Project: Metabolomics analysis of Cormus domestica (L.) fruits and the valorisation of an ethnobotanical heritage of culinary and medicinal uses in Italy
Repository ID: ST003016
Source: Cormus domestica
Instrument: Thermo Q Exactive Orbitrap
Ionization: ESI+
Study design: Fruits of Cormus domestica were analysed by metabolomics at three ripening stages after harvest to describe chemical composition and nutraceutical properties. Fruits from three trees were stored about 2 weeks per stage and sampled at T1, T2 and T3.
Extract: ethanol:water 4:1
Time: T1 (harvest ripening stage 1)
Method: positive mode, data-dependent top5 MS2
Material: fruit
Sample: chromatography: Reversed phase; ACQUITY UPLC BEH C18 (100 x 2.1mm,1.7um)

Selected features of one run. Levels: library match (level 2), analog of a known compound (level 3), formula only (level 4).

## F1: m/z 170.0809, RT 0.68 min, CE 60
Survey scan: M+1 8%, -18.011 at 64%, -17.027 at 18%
79.0543:8[C6H7+ (C2H5NO3 lost)] 80.0495:2[C5H6N+ (C3H6O3 lost)] 81.0574:4 94.0652:2[C6H8N+ (C2H4O3 lost)] 95.0493:6 96.0809:4[C6H10N+ (C2H2O3 lost)] 105.0449:4 106.0653:7[C7H8N+ (CH2O2 + H2O lost)] 107.9599:4 124.0112:2 124.0760:9[C7H10NO+ (CH2O2 lost)] 134.0602:100[C8H8NO+ (2 H2O lost)] 152.0708:72[C8H10NO2+ (H2O lost)] 170.0816:16[C8H12NO3+ precursor]
Interpretation: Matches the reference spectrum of pyridoxine. Formula C8H11NO3, ion [M+H]+, structure Cc1ncc(CO)c(CO)c1O.

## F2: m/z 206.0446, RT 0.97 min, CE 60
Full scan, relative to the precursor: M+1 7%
95.0493:9 104.0497:7[C7H6N+] 105.0337:7[C7H5O+] 117.0210:18 118.0290:9[C7H4NO+ (C3H4O3 lost)] 132.9590:5 144.0083:12 145.0161:14 146.0237:5 146.0353:7 160.0394:28[C9H6NO2+ (CH2O2 lost)] 177.9569:5 188.0345:100[C10H6NO3+ (H2O lost)] 206.0453:17[C10H8NO4+ precursor]
Interpretation: Likely formula C10H7NO4 ([M+H]+, ion C10H8NO4+). Confidence 0.98.

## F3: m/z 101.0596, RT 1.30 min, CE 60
53.0388:8[C4H5+ (CH4O2 lost)] 55.0181:34[C3H3O+ (C2H6O lost)] 55.0545:100[C4H7+ (CH2O2 lost)] 57.0336:17[C3H5O+ (C2H4O lost)] 59.0493:67[C3H7O+ (C2H2O lost)] 64.9272:18 69.0336:13[C4H5O+ (CH4O lost)] 71.0127:24[C3H3O2+ (C2H6 lost)] 73.0286:52[C3H5O2+ (C2H4 lost)] 82.9378:9 83.0128:23 83.0491:57[C5H7O+ (H2O lost)] 93.0084:6 101.0599:50[C5H9O2+ precursor]
Interpretation: Likely formula C5H8O2 ([M+H]+, ion C5H9O2+). Likely class: Lactones. Confidence 0.93.
Candidates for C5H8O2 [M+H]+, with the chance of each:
  5-valerolactone, O=C1CCCCO1, p=0.40
  pent-2-enoic acid, CCC=CC(=O)O, p=0.09
  4-ethyloxetan-2-one, CCC1CC(=O)O1, p=0.05
  none of these, p=0.46

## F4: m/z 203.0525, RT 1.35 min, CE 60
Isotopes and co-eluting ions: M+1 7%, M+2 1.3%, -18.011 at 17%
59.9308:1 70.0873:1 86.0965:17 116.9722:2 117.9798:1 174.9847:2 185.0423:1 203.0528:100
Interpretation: Unassigned.

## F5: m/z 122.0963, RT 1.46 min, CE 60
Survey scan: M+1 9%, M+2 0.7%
62.9291:2 79.0543:6[C6H7+ (C2H5N lost)] 81.0700:2[C6H9+ (C2H3N lost)] 95.0493:1 106.0652:2[C7H8N+ (CH4 lost)] 107.0730:3[C7H9N+•] 122.0966:100[C8H12N+ precursor]
Interpretation: Likely formula C8H11N ([M+H]+, ion C8H12N+). Likely class: Pyridines and derivatives. Confidence 0.79.
Candidates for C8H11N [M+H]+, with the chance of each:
  2,4,6-Trimethylpyridine, Cc1cc(C)nc(C)c1, p=0.43
  2,3,6-trimethylpyridine, Cc1ccc(C)c(C)n1, p=0.04
  none of these, p=0.53

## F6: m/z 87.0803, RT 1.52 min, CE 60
53.0024:7 55.0179:6 57.0336:3 57.0702:3 59.0492:7[C3H7O+ (C2H4 lost)] 67.0543:3 69.0336:33 69.0699:100[C5H9+ (H2O lost)] 87.0804:14[C5H11O+ precursor]
Interpretation: Likely formula C5H10O ([M+H]+, ion C5H11O+). Confidence 0.98.
Candidates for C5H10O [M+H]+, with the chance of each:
  Cyclopentanol, OC1CCCC1, p=0.25
  2-Methyltetrahydrofuran, CC1CCCO1, p=0.05
  Isoprenol, C=C(C)CCO, p=0.04
  Tetrahydropyran, C1CCOCC1, p=0.03
  none of these, p=0.63

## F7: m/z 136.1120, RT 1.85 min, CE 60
62.9291:10 65.0386:5[C5H5+ (C4H9N lost)] 91.0543:100[C7H7+ (C2H7N lost)] 109.0108:9 121.9663:6 136.1122:10[C9H14N+ precursor]
Interpretation: Composition C9H14N+; not identified further. Likely class: Benzene and substituted derivatives. Confidence 1.00.

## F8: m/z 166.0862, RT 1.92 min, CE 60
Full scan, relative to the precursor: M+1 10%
79.0543:5[C6H7+ (C3H5NO2 lost)] 91.0543:4[C7H7+ benzyl/tropylium] 93.0699:5[C7H9+ (C2H3NO2 lost)] 95.0492:5[C6H7O+ (C3H5NO lost)] 103.0543:37[C8H7+ (CH5NO2 lost)] 105.0449:3 107.0493:2[C7H7O+ (C2H5NO lost)] 120.0809:100[C8H10N+ phenylalanine immonium] 166.0863:2[C9H12NO2+ precursor]
Interpretation: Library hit: Phenylalanine; C9H11NO2; [M+H]+; NC(Cc1ccccc1)C(=O)O.

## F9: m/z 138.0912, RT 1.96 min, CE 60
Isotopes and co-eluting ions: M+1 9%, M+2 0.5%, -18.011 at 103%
64.9273:3 67.0543:2[C5H7+ (C3H5NO lost)] 93.0700:2[C7H9+ (CH3NO lost)] 94.0653:4[C6H8N+ (C2H4O lost)] 95.0492:1[C6H7O+ (C2H5N lost)] 95.0730:7 96.0808:3[C6H10N+ (C2H2O lost)] 106.0041:1 108.0810:1[C7H10N+ (CH2O lost)] 110.0600:1[C6H8NO+ (C2H4 lost)] 110.0965:3[C7H12N+ (CO lost)] 123.0678:1[C7H9NO+•] 123.9646:2 138.0915:100[C8H12NO+ precursor]
Interpretation: Likely formula C8H11NO ([M+H]+, ion C8H12NO+). Confidence 0.72.

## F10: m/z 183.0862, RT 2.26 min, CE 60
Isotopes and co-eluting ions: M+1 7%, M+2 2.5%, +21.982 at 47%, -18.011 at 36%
55.0545:8[C4H7+] 56.9424:10 57.0337:17[C3H5O+] 61.0285:16[C2H5O2+] 69.0335:100[C4H5O+] 72.9372:7 81.0336:9[C5H5O+] 83.0492:30[C5H7O+] 85.0284:26[C4H5O2+ (C2H10O4 lost)] 87.0442:10[C4H7O2+ (C2H8O4 lost)] 99.0442:11[C5H7O2+ (CH8O4 lost)] 111.0442:17[C6H7O2+ (H8O4 lost)] 113.9637:7 129.0548:14[C6H9O3+ (3 H2O lost)]
Interpretation: Tentative: Mannitol (C6H14O6, [M+H]+), OCC(O)C(O)C(O)C(O)CO, or a close isomer.

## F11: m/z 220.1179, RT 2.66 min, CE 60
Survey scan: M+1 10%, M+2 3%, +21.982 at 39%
57.0701:10[C4H9+] 67.0543:16[C5H7+] 70.0288:23[C3H4NO+] 72.0444:15[C3H6NO+] 85.0648:12[C5H9O+] 90.0550:100[C3H8NO2+] 95.0492:13[C6H7O+] 98.0237:17[C4H4NO2+] 116.0343:19[C4H6NO3+] 124.0758:17[C7H10NO+ (C2H8O4 lost)] 142.0864:9[C7H12NO2+ (C2H6O3 lost)] 184.0971:20[C9H14NO3+ (2 H2O lost)] 202.1076:27[C9H16NO4+ (H2O lost)] 220.1181:18[C9H18NO5+ precursor]
Interpretation: [M+H]+, C9H17NO5, CC(C)(CO)C(O)C(=O)NCCC(=O)O, pantothenic acid [level 2]

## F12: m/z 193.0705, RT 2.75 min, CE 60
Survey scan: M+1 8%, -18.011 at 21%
55.0545:21[C4H7+] 65.0386:34[C5H5+] 67.0543:32[C5H7+] 69.0336:55[C4H5O+] 83.0492:100[C5H7O+] 85.0284:18[C4H5O2+] 93.0335:17[C6H5O+] 95.0493:86[C6H7O+ (CH6O5 lost)] 105.0448:15 111.0442:70[C6H7O2+ (CH6O4 lost)] 121.0288:12[C7H5O2+ (H8O4 lost)] 129.0547:56[C6H9O3+ (CH2O2 + H2O lost)] 139.0392:21[C7H7O3+ (3 H2O lost)] 147.0657:21[C6H11O4+ (CH2O2 lost)]
Interpretation: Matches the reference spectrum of Quinic acid. Formula C7H12O6, ion [M+H]+, structure O=C(O)C1(O)CC(O)C(O)C(O)C1.

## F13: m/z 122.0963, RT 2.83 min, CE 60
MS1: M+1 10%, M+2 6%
56.0496:1[C3H6N+ (C5H6 lost)] 62.9291:4 79.0543:7[C6H7+ (C2H5N lost)] 81.0699:2[C6H9+ (C2H3N lost)] 91.0543:1[C7H7+ (CH5N lost)] 94.0650:1[C6H8N+ (C2H4 lost)] 95.0491:1 106.0652:1[C7H8N+ (CH4 lost)] 107.0731:3[C7H9N+•] 122.0965:100[C8H12N+ precursor]
Interpretation: Composition C8H12N+; not identified further. Confidence 1.00.

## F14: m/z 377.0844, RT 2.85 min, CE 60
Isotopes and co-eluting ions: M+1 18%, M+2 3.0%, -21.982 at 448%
79.0543:4 89.0386:46 107.0495:4 117.0336:27[C8H5O+] 135.0441:39[C8H7O2+] 145.0286:17[C9H5O2+] 163.0391:100[C9H7O3+] 179.0315:4[C7H8NaO4+] 185.0212:29[C9H6NaO3+] 197.0425:17[C7H10NaO5+] 203.0317:3 215.0527:82[C7H12NaO6+] 359.0737:14 377.0848:34[C16H18NaO9+ precursor]
Interpretation: Formula C16H18O9, ion [M+Na]+. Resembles Chlorogenic Acid (O=C(C=Cc1ccc(O)c(O)c1)OC1CC(O)(C(=O)O)CC(O)C1O) but not peak for peak; possibly an isomer. (Organic oxygen compounds > Organooxygen compounds)

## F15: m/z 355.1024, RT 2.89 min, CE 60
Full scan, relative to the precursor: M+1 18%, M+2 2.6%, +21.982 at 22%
63.0230:5[C5H3+] 79.0543:6[C6H7+] 89.0387:63[C7H5+] 95.0492:4[C6H7O+] 105.0449:3 107.0493:5[C7H7O+] 117.0336:28[C8H5O+] 135.0442:39[C8H7O2+] 145.0286:17[C9H5O2+] 163.0392:100[C9H7O3+]
Interpretation: Putatively Chlorogenic Acid (C16H18O9, [M+H]+): O=C(C=Cc1ccc(O)c(O)c1)OC1CC(O)(C(=O)O)CC(O)C1O Could also be Cryptochlorogenic acid (O=C(C=Cc1ccc(O)c(O)c1)OC1C(O)CC(O)(C(=O)O)CC1O). Compound class: Organic oxygen compounds / Organooxygen compounds.

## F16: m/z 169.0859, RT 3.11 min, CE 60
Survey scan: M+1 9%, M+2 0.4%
56.9424:7 67.0543:11[C5H7+] 69.0335:5[C4H5O+] 72.9372:5 79.0543:35[C6H7+ (C3H6O3 lost)] 81.0700:74[C6H9+ (C3H4O3 lost)] 90.9476:5 95.0493:6[C6H7O+ (C3H6O2 lost)] 104.9635:5 109.0649:100[C7H9O+ (C2H4O2 lost)] 111.0442:12[C6H7O2+ (C3H6O lost)] 123.0805:72[C8H11O+ (CH2O2 lost)] 151.0391:26 169.0866:9[C9H13O3+ precursor]
Interpretation: Composition C9H13O3+; not identified further. Confidence 1.00.

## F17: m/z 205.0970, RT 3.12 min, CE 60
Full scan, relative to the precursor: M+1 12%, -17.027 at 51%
91.0542:23[C7H7+] 115.0543:25[C9H7+ (C2H6N2O2 lost)] 117.0573:17[C8H7N+•] 117.0699:7 118.0652:100[C8H8N+ (C3H5NO2 lost)] 130.0652:12[C9H8N+ indolylmethyl (quinolinium)] 132.0808:18[C9H10N+ (C2H3NO2 lost)] 142.0653:12[C10H8N+ (CH5NO2 lost)] 143.0730:25[C10H9N+•] 144.0808:24[C10H10N+ (CH3NO2 lost)] 146.0601:85[C9H8NO+ (C2H5NO lost)] 159.0918:10[C10H11N2+ tryptophan immonium] 170.0601:9[C11H8NO+ (H2O + NH3 lost)] 188.0708:76[C11H10NO2+ (NH3 lost)]
Interpretation: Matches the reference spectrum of Tryptophan. Formula C11H12N2O2, ion [M+H]+, structure NC(Cc1c[nH]c2ccccc12)C(=O)O.

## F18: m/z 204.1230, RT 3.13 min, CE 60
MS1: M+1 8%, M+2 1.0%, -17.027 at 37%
60.0445:3 69.0338:2 79.0543:16[C6H7+] 81.0700:50[C6H9+] 95.0856:3 99.0807:5[C6H11O+] 109.0650:100[C7H9O+ (C2H9NO3 lost)] 111.0442:9[C6H7O2+ (C3H11NO2 lost)] 118.0652:3 123.0806:33[C8H11O+ (CH7NO3 lost)] 127.0755:4[C7H11O2+ (C2H7NO2 lost)] 141.0914:8[C8H13O2+ (CH5NO2 lost)] 169.0862:48[C9H13O3+ (H2O + NH3 lost)]
Interpretation: Composition C9H18NO4+; not identified further. Likely class: Lactones. Confidence 1.00.

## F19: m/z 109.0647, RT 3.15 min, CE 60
53.0389:44[C4H5+ (C3H4O lost)] 55.0181:9[C3H3O+ (C4H6 lost)] 65.0386:8[C5H5+ (C2H4O lost)] 67.0543:21[C5H7+ (C2H2O lost)] 69.0335:10[C4H5O+ (C3H4 lost)] 72.9372:5 79.0543:78[C6H7+ (CH2O lost)] 81.0336:87[C5H5O+ (C2H4 lost)] 81.0700:100[C6H9+ (CO lost)] 90.9477:9 94.0413:7 95.0496:6[C6H7O+ (CH2 lost)] 105.0451:5 109.0650:43[C7H9O+ precursor]
Interpretation: Likely formula C7H8O ([M+H]+, ion C7H9O+). Confidence 0.94.
Candidates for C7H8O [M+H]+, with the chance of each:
  2-Allylfuran, C=CCc1ccco1, p=0.06
  3-prop-2-enylfuran, C=CCc1ccoc1, p=0.04
  none of these, p=0.90

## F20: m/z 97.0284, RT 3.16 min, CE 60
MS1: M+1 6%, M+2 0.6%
53.0025:2[C3HO+ (C2H4O lost)] 55.0180:2 64.9273:1 67.0544:1 69.0336:43[C4H5O+ (CO lost)] 69.0700:2 70.0288:1 71.0128:13[C3H3O2+ (C2H2 lost)] 79.0543:4 95.0492:1 97.0286:100[C5H5O2+ precursor]
Interpretation: Composition C5H5O2+; not identified further. Confidence 1.00.

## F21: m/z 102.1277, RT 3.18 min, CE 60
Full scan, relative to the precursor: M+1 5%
53.0023:1 56.0497:1 57.0338:2 57.0701:25[C4H9+ (C2H7N lost)] 58.0653:13[C3H8N+ (C3H8 lost)] 59.0367:1 60.0444:2 72.0808:4[C4H10N+ (C2H6 lost)] 74.0601:13 74.0965:21[C4H12N+ (C2H4 lost)] 84.0809:1 85.0285:3 85.0649:6 102.1278:100[C6H16N+ precursor]
Interpretation: Likely formula C6H15N ([M+H]+, ion C6H16N+). Likely class: Organonitrogen compounds. Confidence 0.96.
Candidates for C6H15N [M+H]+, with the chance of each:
  Triethylamine, CCN(CC)CC, p=0.60
  none of these, p=0.40

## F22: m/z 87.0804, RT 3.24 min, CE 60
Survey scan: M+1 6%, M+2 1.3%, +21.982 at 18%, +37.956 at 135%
53.0024:5 55.0179:4 57.0699:5[C4H9+ (CH2O lost)] 59.0492:9[C3H7O+ (C2H4 lost)] 67.0543:3 69.0336:20 69.0699:100[C5H9+ (H2O lost)] 87.0805:33[C5H11O+ precursor]
Interpretation: Likely formula C5H10O ([M+H]+, ion C5H11O+). Confidence 0.99.
Candidates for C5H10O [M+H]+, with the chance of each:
  Cyclopentanol, OC1CCCC1, p=0.25
  2-Methyltetrahydrofuran, CC1CCCO1, p=0.05
  Isoprenol, C=C(C)CCO, p=0.04
  Tetrahydropyran, C1CCOCC1, p=0.03
  none of these, p=0.63

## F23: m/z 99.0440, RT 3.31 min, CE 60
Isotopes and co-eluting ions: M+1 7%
53.0023:2[C3HO+ (C2H6O lost)] 53.0388:7[C4H5+ (CH2O2 lost)] 55.0180:2[C3H3O+ (C2H4O lost)] 55.0543:3[C4H7+ (CO2 lost)] 57.0336:4[C3H5O+ (C2H2O lost)] 62.9290:1 69.0335:34[C4H5O+ (CH2O lost)] 71.0127:1 71.0492:27[C4H7O+ (CO lost)] 79.0542:7 81.0335:5[C5H5O+ (H2O lost)] 81.0699:23 99.0441:100[C5H7O2+ precursor]
Interpretation: Composition C5H7O2+; not identified further. Confidence 1.00.
Candidates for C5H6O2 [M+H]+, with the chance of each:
  Furfuryl alcohol, OCc1ccco1, p=0.07
  2-oxopent-3-enal, CC=CC(=O)C=O, p=0.06
  2H-pyran-5-one, O=C1C=CCOC1, p=0.03
  none of these, p=0.84

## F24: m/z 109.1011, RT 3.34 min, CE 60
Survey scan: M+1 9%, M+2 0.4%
53.0389:11[C4H5+ (C4H8 lost)] 55.0180:3 55.0545:6[C4H7+ (C4H6 lost)] 65.0386:6[C5H5+ (C3H8 lost)] 67.0543:100[C5H7+ (C3H6 lost)] 69.0699:4[C5H9+ (C3H4 lost)] 79.0543:11[C6H7+ (C2H6 lost)] 81.0336:30 81.0700:24[C6H9+ (C2H4 lost)] 91.0543:2 107.0858:2 109.1013:41[C8H13+ precursor]
Interpretation: Composition C8H13+; not identified further. Confidence 1.00.

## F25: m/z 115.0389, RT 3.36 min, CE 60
55.0181:19[C3H3O+ (C2H4O2 lost)] 57.0337:37[C3H5O+ (C2H2O2 lost)] 59.0493:32[C3H7O+ (C2O2 lost)] 64.9273:46 69.0336:100[C4H5O+ (CH2O2 lost)] 69.0700:55 71.0129:19[C3H3O2+ (C2H4O lost)] 75.0442:29 85.0285:27[C4H5O2+ (CH2O lost)] 87.0078:61[C3H3O3+ (C2H4 lost)] 87.0442:23[C4H7O2+ (CO lost)] 97.0285:35[C5H5O2+ (H2O lost)] 97.0649:47 115.0390:47[C5H7O3+ precursor]
Interpretation: Likely formula C5H6O3 ([M+H]+, ion C5H7O3+). Confidence 0.95.
Candidates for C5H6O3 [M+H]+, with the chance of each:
  CC1=C(O)C(=O)CO1, p=0.20
  3,4-dihydrodioxepin-5-one, O=C1C=COOCC1, p=0.10
  2H-pyran-4,5-diol, OC1=CCOC=C1O, p=0.05
  2,7-dioxabicyclo[4.1.0]heptan-5-one, O=C1CCOC2OC12, p=0.05
  none of these, p=0.60

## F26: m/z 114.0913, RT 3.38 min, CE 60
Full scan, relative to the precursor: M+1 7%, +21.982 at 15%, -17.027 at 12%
55.0544:2[C4H7+ (C2H5NO lost)] 67.0543:2[C5H7+ (CH5NO lost)] 68.0495:2[C4H6N+ (C2H6O lost)] 69.0699:11[C5H9+ (CH3NO lost)] 71.0855:1[C5H11+ (HNCO lost)] 72.0806:1[C4H10N+ (C2H2O lost)] 72.9372:1 79.0542:13[C6H7+ (H2O + NH3 lost)] 86.0600:1[C4H8NO+ (C2H4 lost)] 86.0966:1[C5H12N+ (CO lost)] 90.9477:1 96.0808:9[C6H10N+ (H2O lost)] 97.0648:3[C6H9O+ (NH3 lost)] 114.0915:100[C6H12NO+ precursor]
Interpretation: Composition C6H12NO+; not identified further. Confidence 1.00.

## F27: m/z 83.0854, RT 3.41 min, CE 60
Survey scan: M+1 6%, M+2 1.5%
53.0024:3 53.0389:4[C4H5+ (C2H6 lost)] 55.0545:100[C4H7+ (C2H4 lost)] 83.0856:19[C6H11+ precursor]
Interpretation: Composition C6H11+; not identified further. Confidence 0.99.

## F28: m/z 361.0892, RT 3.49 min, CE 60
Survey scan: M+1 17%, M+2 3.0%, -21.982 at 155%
65.0386:8 91.0543:50[C7H7+] 119.0492:51[C8H7O+] 147.0441:100[C9H7O2+] 169.0262:38[C9H6NaO2+] 179.0317:5[C7H8NaO4+] 187.0364:3[C9H8NaO3+] 197.0424:19[C7H10NaO5+] 215.0527:49[C7H12NaO6+] 343.0789:13[C16H16NaO7+ (H2O lost)] 361.0894:36[C16H18NaO8+ precursor]
Interpretation: [M+Na]+ of C16H18O8. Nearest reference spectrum 1,3,4-trihydroxy-5-[(E)-3-(4-hydroxyphenyl)prop-2-enoyl]oxycyclohexane-1-carboxylic acid, O=C(C=Cc1ccc(O)cc1)OC1CC(O)(C(=O)O)CC(O)C1O; the fit is partial, so an isomer is as likely. Belongs to Organooxygen compounds.

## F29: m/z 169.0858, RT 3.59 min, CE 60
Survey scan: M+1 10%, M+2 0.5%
56.9424:4 67.0544:8[C5H7+] 68.9971:5[C3HO2+] 79.0543:36[C6H7+ (C3H6O3 lost)] 81.0699:74[C6H9+ (C3H4O3 lost)] 104.9633:4 109.0649:100[C7H9O+ (C2H4O2 lost)] 111.0078:12[C5H3O3+ (C4H10 lost)] 111.0442:16[C6H7O2+ (C3H6O lost)] 123.0805:68[C8H11O+ (CH2O2 lost)] 126.0312:7 141.0548:13[C7H9O3+ (C2H4 lost)] 141.0912:4[C8H13O2+ (CO lost)] 169.0866:7[C9H13O3+ precursor]
Interpretation: Composition C9H13O3+; not identified further. Confidence 1.00.

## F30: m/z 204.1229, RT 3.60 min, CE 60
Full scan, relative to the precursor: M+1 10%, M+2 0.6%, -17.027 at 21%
79.0543:16[C6H7+] 81.0699:50[C6H9+] 99.0806:3 109.0649:100[C7H9O+ (C2H9NO3 lost)] 111.0442:9[C6H7O2+ (C3H11NO2 lost)] 123.0806:32[C8H11O+ (CH7NO3 lost)] 127.0754:6[C7H11O2+ (C2H7NO2 lost)] 141.0911:10[C8H13O2+ (CH5NO2 lost)] 169.0861:45[C9H13O3+ (H2O + NH3 lost)]
Interpretation: Composition C9H18NO4+; not identified further. Likely class: Lactones. Confidence 1.00.

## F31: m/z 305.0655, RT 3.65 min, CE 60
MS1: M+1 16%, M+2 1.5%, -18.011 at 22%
68.9972:21[C3HO2+] 89.0386:22 121.0285:32[C7H5O2+] 123.0441:55[C7H7O2+] 149.0235:96[C8H5O3+] 153.0183:29[C7H5O4+] 157.0650:19[C11H9O+] 185.0600:23[C12H9O2+] 203.0340:15[C11H7O4+] 213.0546:25[C13H9O3+ (C2H4O4 lost)] 231.0654:75[C13H11O4+ (C2H2O3 lost)] 241.0498:16[C14H9O4+ (CH2O2 + H2O lost)] 259.0604:100[C14H11O5+ (CH2O2 lost)] 287.0554:35[C15H11O6+ (H2O lost)]
Interpretation: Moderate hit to Taxifolin, O=C1c2c(O)cc(O)cc2OC(c2ccc(O)c(O)c2)C1O; C15H12O7 as [M+H]+. The formula is firmer than the structure. The isomer 2-(3,4-dihydroxyphenyl)-3,5,7-trihydroxy-2,3-dihydrochromen-4-one (O=C1C(O)c2c(O)cc(O)cc2OC1c1ccc(O)c(O)c1) fits about as well. (Phenylpropanoids and polyketides > Flavonoids)

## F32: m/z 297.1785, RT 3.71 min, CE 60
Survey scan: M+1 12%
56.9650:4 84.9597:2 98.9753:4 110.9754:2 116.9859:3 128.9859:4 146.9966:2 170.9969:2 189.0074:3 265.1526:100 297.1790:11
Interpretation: No confident match or formula.

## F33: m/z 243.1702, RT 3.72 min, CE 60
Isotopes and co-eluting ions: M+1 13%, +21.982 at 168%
67.0543:24[C5H7+] 69.0699:4[C5H9+] 79.0543:5[C6H7+] 85.0648:4[C5H9O+] 96.0809:4[C6H10N+] 114.0915:100[C6H12NO+] 131.1179:4[C6H15N2O+]
Interpretation: Likely formula C12H22N2O3 ([M+H]+, ion C12H23N2O3+). Likely class: Fatty Acyls. Confidence 0.87.
